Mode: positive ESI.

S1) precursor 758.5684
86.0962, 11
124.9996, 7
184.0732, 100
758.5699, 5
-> Lipid PC 34:2 (C42H80NO8P, [M+H]+); chains and positions are not fixed. Eluted at 5.9 min. Collision energy 35.
Annotated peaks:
86.0962 C5H12N+
124.9996 C2H6O4P+
184.0732 C5H15NO4P+
758.5699 C42H81NO8P+ precursor

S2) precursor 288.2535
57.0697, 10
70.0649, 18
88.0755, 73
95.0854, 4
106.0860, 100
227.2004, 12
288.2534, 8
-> Putatively Lauryl diethanolamide (C16H33NO3, [M+H]+): CCCCCCCCCCCC(=O)N(CCO)CCO The spectrum does not place double bonds or branches. Class: Lipids and lipid-like molecules / Fatty Acyls. Eluted at 5.9 min. Collision energy 35.
Annotated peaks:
57.0697 C4H9+
70.0649 C4H8N+
88.0755 C4H10NO+
95.0854 C7H11+
106.0860 C4H12NO2+
227.2004 C14H27O2+ loss of C2H7NO
288.2534 C16H34NO3+ precursor

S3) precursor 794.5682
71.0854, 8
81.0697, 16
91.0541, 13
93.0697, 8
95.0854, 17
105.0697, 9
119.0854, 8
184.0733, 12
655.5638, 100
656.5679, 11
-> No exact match. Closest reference: PE 40:4 ([M+H]+ 796.5851), shifted by -2.0157 (-H2). Likely C45H80NO8P, observed as [M+H]+. Most simply two fewer hydrogens (one more ring or double bond), position undetermined. The scaffold is a hypothesis. Eluted at 5.9 min. Collision energy 35.
Annotated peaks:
91.0541 C7H7+
93.0697 C7H9+
95.0854 C7H11+
105.0697 C8H9+
119.0854 C9H11+
184.0733 C5H15NO4P+
655.5638 C43H75O4+

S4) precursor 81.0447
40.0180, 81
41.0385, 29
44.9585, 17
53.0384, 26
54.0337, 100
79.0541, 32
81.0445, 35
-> The ion is C4H5N2+. Eluted at 5.9 min. Collision energy 35.
Annotated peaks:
40.0180 C2H2N+ loss of C2H3N
41.0385 C3H5+ loss of CN2
54.0337 C3H4N+ loss of HCN
81.0445 C4H5N2+ precursor

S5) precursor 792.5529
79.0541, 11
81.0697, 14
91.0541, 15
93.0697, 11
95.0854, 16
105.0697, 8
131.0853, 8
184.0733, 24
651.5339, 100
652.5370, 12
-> The ion is C45H79NO8P+. Class: Glycerophospholipids. Eluted at 5.9 min. Collision energy 35.
Annotated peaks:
79.0541 C6H7+
81.0697 C6H9+
91.0541 C7H7+
93.0697 C7H9+
95.0854 C7H11+
105.0697 C8H9+
131.0853 C10H11+
184.0733 C5H15NO4P+
651.5339 C43H71O4+

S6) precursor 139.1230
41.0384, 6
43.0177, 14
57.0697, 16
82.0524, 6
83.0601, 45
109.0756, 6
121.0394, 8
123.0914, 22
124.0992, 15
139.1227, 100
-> The ion is C8H15N2+. Eluted at 5.9 min. Collision energy 35.
Annotated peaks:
41.0384 C3H5+ loss of C5H10N2
57.0697 C4H9+ loss of C4H6N2
83.0601 C4H7N2+ loss of C4H8
109.0756 C6H9N2+ loss of C2H6
123.0914 C7H11N2+ loss of CH4
139.1227 C8H15N2+ precursor

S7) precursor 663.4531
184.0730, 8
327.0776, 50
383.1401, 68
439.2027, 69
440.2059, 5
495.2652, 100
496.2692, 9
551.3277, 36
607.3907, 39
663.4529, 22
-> Tentative: Tris(2,4-di-tert-butylphenyl)phosphate (C42H63O4P, [M+H]+), CC(C)(C)c1ccc(OP(=O)(Oc2ccc(C(C)(C)C)cc2C(C)(C)C)Oc2ccc(C(C)(C)C)cc2C(C)(C)C)c(C(C)(C)C)c1, or a close isomer. Compound class: Organic acids and derivatives > Organic phosphoric acids and derivatives. Eluted at 5.9 min. Collision energy 35.
Annotated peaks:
327.0776 C18H16O4P+
383.1401 C22H24O4P+
439.2027 C26H32O4P+
495.2652 C30H40O4P+
551.3277 C34H48O4P+
607.3907 C38H56O4P+ loss of C4H8
663.4529 C42H64O4P+ precursor

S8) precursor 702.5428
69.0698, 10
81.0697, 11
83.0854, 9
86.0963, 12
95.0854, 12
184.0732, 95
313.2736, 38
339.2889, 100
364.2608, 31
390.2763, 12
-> The ion is C39H77NO7P+. Class: Glycerophospholipids. Eluted at 5.9 min. Collision energy 35.
Annotated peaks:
69.0698 C5H9+
81.0697 C6H9+
83.0854 C6H11+
86.0963 C5H12N+
95.0854 C7H11+
184.0732 C5H15NO4P+
313.2736 C19H37O3+
339.2889 C21H39O3+
364.2608 C18H39NO4P+
390.2763 C20H41NO4P+

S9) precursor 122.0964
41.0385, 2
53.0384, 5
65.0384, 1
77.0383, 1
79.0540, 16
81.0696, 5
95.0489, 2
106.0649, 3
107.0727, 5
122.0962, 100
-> C8H12N+; most likely C8H11N as [M+H]+. No structure assigned. Class: Pyridines and derivatives. Eluted at 5.9 min. Collision energy 35.
Annotated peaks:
41.0385 C3H5+ loss of C5H7N
53.0384 C4H5+ loss of C4H7N
65.0384 C5H5+ loss of C3H7N
77.0383 C6H5+ loss of C2H7N
79.0540 C6H7+ loss of C2H5N
81.0696 C6H9+ loss of C2H3N
106.0649 C7H8N+ loss of CH4
107.0727 C7H9N+•
122.0962 C8H12N+ precursor
Structure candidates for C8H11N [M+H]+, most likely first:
2,4,6-Trimethylpyridine, Cc1cc(C)nc(C)c1 0.31
2,3,6-trimethylpyridine, Cc1ccc(C)c(C)n1 0.06
something else 0.63

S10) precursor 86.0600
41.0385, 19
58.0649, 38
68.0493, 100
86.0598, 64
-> The ion is C4H8NO+. Eluted at 5.9 min. Collision energy 35.
Annotated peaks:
41.0385 C3H5+ loss of CH3NO
58.0649 C3H8N+ loss of CO
68.0493 C4H6N+ loss of H2O
86.0598 C4H8NO+ precursor

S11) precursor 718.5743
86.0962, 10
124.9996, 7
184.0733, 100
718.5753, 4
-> [M+H]+ of PC O-32:1, C40H80NO7P (rule-based lipid annotation). Only the total of carbons and double bonds is known. Eluted at 5.9 min. Collision energy 35.
Annotated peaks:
86.0962 C5H12N+
124.9996 C2H6O4P+
184.0733 C5H15NO4P+
718.5753 C40H81NO7P+ precursor

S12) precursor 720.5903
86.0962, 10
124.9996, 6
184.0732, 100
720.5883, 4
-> ether phosphatidylcholine; PC O-32:0; C40H82NO7P; [M+H]+. Eluted at 5.9 min. Collision energy 35.
Annotated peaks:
86.0962 C5H12N+
124.9996 C2H6O4P+
184.0732 C5H15NO4P+
720.5883 C40H83NO7P+ precursor

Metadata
Organism or sample type: Homo sapiens
MS platform: Thermo Orbitrap Fusion Lumos Tribrid
Treatment: untreated control
Health: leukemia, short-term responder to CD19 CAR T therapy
Method: HILIC positive mode
Material: CAR-T cells
Sample: outcome: Short term responders
Title: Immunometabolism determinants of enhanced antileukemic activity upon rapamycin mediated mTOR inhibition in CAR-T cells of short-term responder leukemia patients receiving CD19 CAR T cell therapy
